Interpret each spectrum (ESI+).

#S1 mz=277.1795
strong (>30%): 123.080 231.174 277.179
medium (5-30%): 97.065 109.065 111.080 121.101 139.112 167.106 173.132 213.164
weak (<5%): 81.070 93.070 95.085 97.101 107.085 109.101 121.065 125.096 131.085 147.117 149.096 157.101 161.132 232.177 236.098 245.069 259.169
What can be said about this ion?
The ion is C17H25O3+. tR 285 s.
Fragment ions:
  277.179 C17H25O3+ (precursor)
  259.169 C17H23O2+ loss of H2O
  231.174 C16H23O+ loss of CH2O2
  213.164 C16H21+ loss of CH2O2 + H2O
  173.132 C13H17+
  167.106 C10H15O2+
  161.132 C12H17+
  157.101 C12H13+
  149.096 C10H13O+
  147.117 C11H15+
  139.112 C9H15O+
  131.085 C10H11+
  125.096 C8H13O+
  123.080 C8H11O+
  121.101 C9H13+
  121.065 C8H9O+
  111.080 C7H11O+
  109.101 C8H13+
  109.065 C7H9O+
  107.085 C8H11+
  97.101 C7H13+
  97.065 C6H9O+
  95.085 C7H11+
  93.070 C7H9+
  81.070 C6H9+

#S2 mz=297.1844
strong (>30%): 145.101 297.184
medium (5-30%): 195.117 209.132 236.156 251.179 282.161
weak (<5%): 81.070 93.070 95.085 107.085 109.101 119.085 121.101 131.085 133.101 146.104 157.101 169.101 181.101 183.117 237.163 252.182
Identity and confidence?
The ion is C20H25O2+. tR 287 s.
Fragment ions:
  297.184 C20H25O2+ (precursor)
  282.161 C19H22O2+•
  251.179 C19H23+ loss of CH2O2
  237.163 C18H21+ loss of C2H4O2
  236.156 C18H20+•
  209.132 C16H17+ loss of C4H8O2
  195.117 C15H15+
  183.117 C14H15+
  181.101 C14H13+
  169.101 C13H13+
  157.101 C12H13+
  145.101 C11H13+
  131.085 C10H11+
  121.101 C9H13+
  119.085 C9H11+
  109.101 C8H13+
  107.085 C8H11+
  95.085 C7H11+
  93.070 C7H9+
  81.070 C6H9+

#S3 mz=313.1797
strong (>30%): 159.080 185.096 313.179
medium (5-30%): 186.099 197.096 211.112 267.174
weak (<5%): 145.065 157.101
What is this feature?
The ion is C20H25O3+. Class: Prenol lipids. tR 289 s.
Fragment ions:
  313.179 C20H25O3+ (precursor)
  267.174 C19H23O+ loss of CH2O2
  211.112 C15H15O+
  197.096 C14H13O+
  185.096 C13H13O+
  159.080 C11H11O+
  157.101 C12H13+
  145.065 C10H9O+

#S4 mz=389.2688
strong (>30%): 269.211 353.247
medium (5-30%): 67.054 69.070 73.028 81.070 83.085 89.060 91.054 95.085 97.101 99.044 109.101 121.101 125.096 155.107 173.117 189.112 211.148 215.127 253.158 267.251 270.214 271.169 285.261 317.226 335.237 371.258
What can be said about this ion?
The ion is C24H37O4+. tR 291 s.
Fragment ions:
  371.258 C24H35O3+ loss of H2O
  353.247 C24H33O2+ loss of 2 H2O
  335.237 C24H31O+ loss of 3 H2O
  317.226 C24H29+ loss of H8O4
  271.169 C18H23O2+
  269.211 C16H29O3+
  215.127 C11H19O4+
  211.148 C16H19+
  189.112 C9H17O4+
  173.117 C9H17O3+
  155.107 C9H15O2+
  125.096 C8H13O+
  121.101 C9H13+
  109.101 C8H13+
  99.044 C5H7O2+
  97.101 C7H13+
  95.085 C7H11+
  91.054 C7H7+
  83.085 C6H11+
  81.070 C6H9+
  73.028 C3H5O2+
  69.070 C5H9+
  67.054 C5H7+

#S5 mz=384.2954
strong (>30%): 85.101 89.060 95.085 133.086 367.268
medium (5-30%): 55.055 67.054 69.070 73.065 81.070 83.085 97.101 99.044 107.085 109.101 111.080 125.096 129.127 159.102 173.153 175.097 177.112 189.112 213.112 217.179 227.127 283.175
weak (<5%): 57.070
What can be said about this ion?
C18H42NO7+; most likely C18H38O7 as [M+NH4]+. No structure assigned. Class: Organooxygen compounds. tR 293 s.
Fragment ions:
  367.268 C18H39O7+ loss of NH3
  283.175 C12H27O7+
  189.112 C9H17O4+
  177.112 C8H17O4+
  175.097 C8H15O4+
  173.153 C10H21O2+
  159.102 C8H15O3+
  129.127 C8H17O+
  125.096 C8H13O+
  111.080 C7H11O+
  109.101 C8H13+
  107.085 C8H11+
  99.044 C5H7O2+
  97.101 C7H13+
  95.085 C7H11+
  89.060 C4H9O2+
  85.101 C6H13+
  83.085 C6H11+
  81.070 C6H9+
  73.065 C4H9O+
  69.070 C5H9+
  67.054 C5H7+
  57.070 C4H9+
  55.055 C4H7+
Ranked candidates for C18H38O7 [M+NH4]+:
  CCC(C)CCOCCOCCOCCOCCOCCOCCO 0.14
  CCCCCCOCCOCCOCCOCCOCCOCCO 0.05
  CC(C)CCCOCCOCCOCCOCCOCCOCCO (in silico) 0.03
  something else 0.78

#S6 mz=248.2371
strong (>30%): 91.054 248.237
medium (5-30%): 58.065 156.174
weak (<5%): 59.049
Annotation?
The ion is C17H30N+. tR 293 s.
Fragment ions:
  248.237 C17H30N+ (precursor)
  156.174 C10H22N+ loss of C7H8
  91.054 C7H7+
  58.065 C3H8N+

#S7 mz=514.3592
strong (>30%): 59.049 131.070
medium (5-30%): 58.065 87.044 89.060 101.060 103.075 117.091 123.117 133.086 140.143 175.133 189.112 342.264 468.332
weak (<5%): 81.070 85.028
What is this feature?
The ion is C24H52NO10+. tR 294 s.
Fragment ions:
  189.112 C9H17O4+
  175.133 C9H19O3+
  131.070 C6H11O3+
  123.117 C9H15+
  117.091 C6H13O2+
  103.075 C5H11O2+
  101.060 C5H9O2+
  89.060 C4H9O2+
  87.044 C4H7O2+
  85.028 C4H5O2+
  81.070 C6H9+
  59.049 C3H7O+

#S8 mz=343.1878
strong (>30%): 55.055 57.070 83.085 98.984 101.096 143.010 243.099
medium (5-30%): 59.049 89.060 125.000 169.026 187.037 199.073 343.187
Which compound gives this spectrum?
C14H32O7P+; most likely C14H31O7P as [M+H]+. No structure assigned. tR 295 s.
Fragment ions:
  343.187 C14H32O7P+ (precursor)
  243.099 C8H20O6P+
  199.073 C6H16O5P+
  187.037 C4H12O6P+
  169.026 C4H10O5P+
  143.010 C2H8O5P+
  125.000 C2H6O4P+
  101.096 C6H13O+
  98.984 H4O4P+
  89.060 C4H9O2+
  83.085 C6H11+
  59.049 C3H7O+
  57.070 C4H9+
  55.055 C4H7+
Ranked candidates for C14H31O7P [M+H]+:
  bis(2-butoxyethyl) 2-hydroxyethyl phosphate, CCCCOCCOP(=O)(OCCO)OCCOCCCC 0.30
  CCCCOCCOCCOP(=O)(O)OCCOCCCC (in silico) 0.11
  something else 0.59

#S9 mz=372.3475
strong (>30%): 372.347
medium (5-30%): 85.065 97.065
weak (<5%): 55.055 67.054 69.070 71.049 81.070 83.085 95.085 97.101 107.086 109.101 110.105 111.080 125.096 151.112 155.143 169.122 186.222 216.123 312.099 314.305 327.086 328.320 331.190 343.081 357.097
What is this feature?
Tentative composition C22H46NO3+. tR 297 s.
Fragment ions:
  372.347 C22H46NO3+ (precursor)
  328.320 C20H42NO2+ loss of C2H4O
  314.305 C19H40NO2+ loss of C3H6O
  186.222 C12H28N+
  169.122 C10H17O2+
  155.143 C10H19O+
  151.112 C10H15O+
  125.096 C8H13O+
  111.080 C7H11O+
  109.101 C8H13+
  107.086 C8H11+
  97.101 C7H13+
  97.065 C6H9O+
  95.085 C7H11+
  85.065 C5H9O+
  83.085 C6H11+
  81.070 C6H9+
  71.049 C4H7O+
  69.070 C5H9+
  67.054 C5H7+
  55.055 C4H7+

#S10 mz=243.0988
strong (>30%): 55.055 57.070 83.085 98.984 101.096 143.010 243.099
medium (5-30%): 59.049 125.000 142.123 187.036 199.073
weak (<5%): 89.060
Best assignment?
The ion is C8H20O6P+. Possibly an in-source product of S8. tR 297 s.
Fragment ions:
  243.099 C8H20O6P+ (precursor)
  199.073 C6H16O5P+ loss of C2H4O
  187.036 C4H12O6P+ loss of C4H8
  143.010 C2H8O5P+
  125.000 C2H6O4P+
  101.096 C6H13O+
  98.984 H4O4P+
  89.060 C4H9O2+
  83.085 C6H11+
  59.049 C3H7O+
  57.070 C4H9+
  55.055 C4H7+

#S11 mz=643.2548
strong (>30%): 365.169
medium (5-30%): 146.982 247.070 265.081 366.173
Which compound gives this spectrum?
Unknown. tR 299 s.

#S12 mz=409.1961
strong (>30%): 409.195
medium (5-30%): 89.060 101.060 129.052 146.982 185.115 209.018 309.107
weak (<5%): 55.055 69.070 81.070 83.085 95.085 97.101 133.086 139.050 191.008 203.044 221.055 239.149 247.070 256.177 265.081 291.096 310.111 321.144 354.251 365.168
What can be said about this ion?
C16H35NaO8P+; most likely C16H35O8P as [M+Na]+. No structure assigned. Class: Organic phosphoric acids and derivatives. tR 302 s.
Fragment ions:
  409.195 C16H35NaO8P+ (precursor)
  321.144 C12H27NaO6P+ loss of C4H8O2
  309.107 C10H23NaO7P+
  291.096 C10H21NaO6P+
  265.081 C8H19NaO6P+
  247.070 C8H17NaO5P+
  221.055 C6H15NaO5P+
  209.018 C4H11NaO6P+
  203.044 C6H13NaO4P+
  191.008 C4H9NaO5P+
  185.115 C8H18NaO3+
  146.982 C2H5NaO4P+
  129.052 C4H10NaO3+
  101.060 C5H9O2+
  97.101 C7H13+
  95.085 C7H11+
  89.060 C4H9O2+
  83.085 C6H11+
  81.070 C6H9+
  69.070 C5H9+
  55.055 C4H7+
Ranked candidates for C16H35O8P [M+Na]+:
  CCCCOCCOP(=O)(OCCOCCO)OCCOCCCC (in silico) 0.14
  bis[2-(2-butoxyethoxy)ethyl] hydrogen phosphate, CCCCOCCOCCOP(=O)(O)OCCOCCOCCCC 0.03
  something else 0.83

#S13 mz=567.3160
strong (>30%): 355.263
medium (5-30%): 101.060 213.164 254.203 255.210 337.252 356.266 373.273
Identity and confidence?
The ion is C30H47O10+. Class: Steroids and steroid derivatives. tR 302 s.
Fragment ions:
  373.273 C24H37O3+
  355.263 C24H35O2+
  337.252 C24H33O+
  255.210 C19H27+
  254.203 C19H26+•
  213.164 C16H21+
  101.060 C5H9O2+

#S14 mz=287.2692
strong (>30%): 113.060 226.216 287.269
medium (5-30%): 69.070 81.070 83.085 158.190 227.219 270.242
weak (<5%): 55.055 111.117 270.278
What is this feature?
C16H35N2O2+; most likely C16H34N2O2 as [M+H]+. No structure assigned. tR 303 s.
Fragment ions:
  287.269 C16H35N2O2+ (precursor)
  270.242 C16H32NO2+ loss of NH3
  226.216 C14H28NO+ loss of C2H7NO
  158.190 C10H24N+
  113.060 C6H9O2+
  111.117 C8H15+
  83.085 C6H11+
  81.070 C6H9+
  69.070 C5H9+
  55.055 C4H7+

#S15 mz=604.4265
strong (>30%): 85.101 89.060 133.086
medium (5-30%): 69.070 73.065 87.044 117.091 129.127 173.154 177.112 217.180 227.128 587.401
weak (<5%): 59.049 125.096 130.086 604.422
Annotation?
C28H62NO12+; most likely C28H58O12 as [M+NH4]+. No structure assigned. Class: Organooxygen compounds. tR 305 s.
Fragment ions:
  604.422 C28H62NO12+ (precursor)
  587.401 C28H59O12+ loss of NH3
  227.128 C12H19O4+
  217.180 C12H25O3+
  177.112 C8H17O4+
  173.154 C10H21O2+
  129.127 C8H17O+
  125.096 C8H13O+
  117.091 C6H13O2+
  89.060 C4H9O2+
  87.044 C4H7O2+
  85.101 C6H13+
  73.065 C4H9O+
  69.070 C5H9+
  59.049 C3H7O+
Ranked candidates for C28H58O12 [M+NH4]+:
  CCCCCCOCCOCCOCCOCCOCCOCCOCCOCCOCCOCCOCCO 0.49
  CCC(C)CCOCCOCCOCCOCCOCCOCCOCCOCCOCCOCCOCCO (in silico) 0.04
  something else 0.47

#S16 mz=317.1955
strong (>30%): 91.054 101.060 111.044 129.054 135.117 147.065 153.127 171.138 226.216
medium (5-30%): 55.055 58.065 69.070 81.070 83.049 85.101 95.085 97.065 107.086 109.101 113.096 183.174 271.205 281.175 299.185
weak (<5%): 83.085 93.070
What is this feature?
C16H29O6+; most likely C16H28O6 as [M+H]+. No structure assigned. tR 306 s.
Fragment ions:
  299.185 C16H27O5+ loss of H2O
  281.175 C16H25O4+ loss of 2 H2O
  183.174 C12H23O+
  171.138 C10H19O2+
  153.127 C10H17O+
  147.065 C6H11O4+
  135.117 C10H15+
  129.054 C6H9O3+
  113.096 C7H13O+
  111.044 C6H7O2+
  109.101 C8H13+
  107.086 C8H11+
  101.060 C5H9O2+
  97.065 C6H9O+
  95.085 C7H11+
  93.070 C7H9+
  91.054 C7H7+
  85.101 C6H13+
  83.085 C6H11+
  83.049 C5H7O+
  81.070 C6H9+
  69.070 C5H9+
  55.055 C4H7+

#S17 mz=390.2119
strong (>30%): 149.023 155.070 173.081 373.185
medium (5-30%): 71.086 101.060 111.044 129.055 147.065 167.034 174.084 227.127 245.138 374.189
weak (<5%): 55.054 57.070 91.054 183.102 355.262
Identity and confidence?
C18H32NO8+; most likely C18H28O8 as [M+NH4]+. No structure assigned. tR 307 s.
Fragment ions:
  373.185 C18H29O8+ loss of NH3
  245.138 C12H21O5+
  227.127 C12H19O4+
  183.102 C10H15O3+
  173.081 C8H13O4+
  167.034 C8H7O4+
  155.070 C8H11O3+
  149.023 C8H5O3+
  147.065 C6H11O4+
  129.055 C6H9O3+
  111.044 C6H7O2+
  101.060 C5H9O2+
  91.054 C7H7+
  71.086 C5H11+
  57.070 C4H9+
  55.054 C4H7+

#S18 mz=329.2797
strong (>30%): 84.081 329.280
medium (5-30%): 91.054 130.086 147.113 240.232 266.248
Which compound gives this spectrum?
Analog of FA 14:1 amide of lysine; mass difference -26.0157, -C2H2. So [M+H]+ of C18H36N2O3. Reads as C2H2 fewer. The link is tentative. tR 307 s.
Fragment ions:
  329.280 C18H37N2O3+ (precursor)
  266.248 C17H32NO+ loss of CH5NO2
  147.113 C6H15N2O2+
  130.086 C6H12NO2+
  84.081 C5H10N+

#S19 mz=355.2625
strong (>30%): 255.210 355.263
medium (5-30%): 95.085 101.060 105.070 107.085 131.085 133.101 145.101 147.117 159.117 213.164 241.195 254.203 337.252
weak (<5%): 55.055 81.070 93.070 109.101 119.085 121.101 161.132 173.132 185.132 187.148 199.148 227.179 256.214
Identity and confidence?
The ion is C24H35O2+. tR 309 s.
Fragment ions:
  355.263 C24H35O2+ (precursor)
  337.252 C24H33O+ loss of H2O
  255.210 C19H27+
  254.203 C19H26+•
  241.195 C18H25+
  227.179 C17H23+
  213.164 C16H21+
  199.148 C15H19+
  187.148 C14H19+
  185.132 C14H17+
  173.132 C13H17+
  161.132 C12H17+
  159.117 C12H15+
  147.117 C11H15+
  145.101 C11H13+
  131.085 C10H11+
  121.101 C9H13+
  119.085 C9H11+
  109.101 C8H13+
  107.085 C8H11+
  105.070 C8H9+
  101.060 C5H9O2+
  95.085 C7H11+
  93.070 C7H9+
  81.070 C6H9+
  55.055 C4H7+

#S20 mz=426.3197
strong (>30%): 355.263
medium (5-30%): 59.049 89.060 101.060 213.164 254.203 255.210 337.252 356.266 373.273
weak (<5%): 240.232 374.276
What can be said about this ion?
[M+NH4]+ of C24H40O5. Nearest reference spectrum cholic acid, CC(CCC(=O)O)C1CCC2C3C(O)CC4CC(O)CCC4(C)C3CC(O)C12C; the fit is partial, so an isomer is as likely. tR 309 s.
Fragment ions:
  373.273 C24H37O3+ loss of 2 H2O + NH3
  355.263 C24H35O2+ loss of H9NO3
  337.252 C24H33O+ loss of H11NO4
  213.164 C16H21+
  101.060 C5H9O2+

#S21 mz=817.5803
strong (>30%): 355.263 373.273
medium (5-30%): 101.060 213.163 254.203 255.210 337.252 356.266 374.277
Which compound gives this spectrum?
The ion is C48H81O10+. Class: Steroids and steroid derivatives. tR 309 s.
Fragment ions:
  373.273 C24H37O3+
  355.263 C24H35O2+
  337.252 C24H33O+
  255.210 C19H27+
  213.163 C16H21+
  101.060 C5H9O2+
Ranked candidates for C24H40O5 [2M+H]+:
  cholic acid, CC(CCC(=O)O)C1CCC2C3C(O)CC4CC(O)CCC4(C)C3CC(O)C12C 0.30
  something else 0.70

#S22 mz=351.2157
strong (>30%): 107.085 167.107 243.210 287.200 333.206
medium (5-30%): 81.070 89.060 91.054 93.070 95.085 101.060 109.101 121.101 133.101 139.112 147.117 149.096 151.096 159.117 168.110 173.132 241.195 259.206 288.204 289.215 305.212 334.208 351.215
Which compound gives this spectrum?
The ion is C20H31O5+. tR 310 s.
Fragment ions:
  351.215 C20H31O5+ (precursor)
  333.206 C20H29O4+ loss of H2O
  305.212 C19H29O3+ loss of CH2O2
  289.215 C19H29O2+ loss of CH2O3
  287.200 C19H27O2+ loss of CH2O2 + H2O
  259.206 C18H27O+ loss of C2H4O4
  243.210 C18H27+
  241.195 C18H25+
  173.132 C13H17+
  167.107 C10H15O2+
  159.117 C12H15+
  151.096 C6H15O4+
  149.096 C10H13O+
  147.117 C11H15+
  139.112 C9H15O+
  121.101 C9H13+
  109.101 C8H13+
  107.085 C8H11+
  101.060 C5H9O2+
  95.085 C7H11+
  93.070 C7H9+
  91.054 C7H7+
  81.070 C6H9+

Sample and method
Source given for the study: built environment
Instrument: Q Exactive
Study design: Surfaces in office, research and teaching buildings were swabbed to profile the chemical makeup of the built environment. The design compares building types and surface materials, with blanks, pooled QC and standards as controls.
Surface location: elevatorFloor
Method: C18 positive ESI Q Exactive Plus
Extract: 50% ethanol
Material: linoleum surface swab
Setting: research building
Study: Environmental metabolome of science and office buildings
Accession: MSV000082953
